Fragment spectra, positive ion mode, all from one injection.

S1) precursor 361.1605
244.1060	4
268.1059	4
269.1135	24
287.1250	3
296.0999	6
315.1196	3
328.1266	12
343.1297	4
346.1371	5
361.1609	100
C15H25N2O8+; most likely C15H24N2O8 as [M+H]+. No structure assigned. Confidence 0.93. Eluted at 1.7 min.
Peak formulas, by exact mass: 244.1060: C10H16N2O5+•; 268.1059: C12H16N2O5+•; 269.1135: C12H17N2O5+; 287.1250: C12H19N2O6+; 315.1196: C13H19N2O7+; 328.1266: C14H20N2O7+•; 346.1371: C14H22N2O8+•; 361.1609: C15H25N2O8+ precursor

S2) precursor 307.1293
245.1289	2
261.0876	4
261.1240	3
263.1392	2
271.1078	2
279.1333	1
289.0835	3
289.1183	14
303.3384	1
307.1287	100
Composition C15H19N2O5+; not identified further. Confidence 0.99. Eluted at 1.7 min.
Peak formulas, by exact mass: 245.1289: C14H17N2O2+; 261.0876: C13H13N2O4+; 261.1240: C14H17N2O3+; 263.1392: C14H19N2O3+; 271.1078: C15H15N2O3+; 289.1183: C15H17N2O4+; 307.1287: C15H19N2O5+ precursor

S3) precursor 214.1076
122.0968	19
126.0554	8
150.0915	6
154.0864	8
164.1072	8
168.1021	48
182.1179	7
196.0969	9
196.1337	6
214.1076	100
Level 3: C10H15NO4 | [M+H]+ | kainic acid or isomer | C(=O)(O)CC1C(C(=C)C)CNC1C(=O)O. Eluted at 1.8 min.
Peak formulas, by exact mass: 122.0968: C8H12N+; 126.0554: C6H8NO2+; 150.0915: C9H12NO+; 154.0864: C8H12NO2+; 168.1021: C9H14NO2+; 196.0969: C10H14NO3+; 214.1076: C10H16NO4+ precursor

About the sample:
Listed for the study as a whole: Synechococcus, environmental samples
MS platform: Orbitrap QExactive HF
Preparation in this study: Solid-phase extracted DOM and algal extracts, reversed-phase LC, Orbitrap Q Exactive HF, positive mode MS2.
Material: marine DOM
Dataset: DOM Interlab-LCMS 2021 - lab15
Accession: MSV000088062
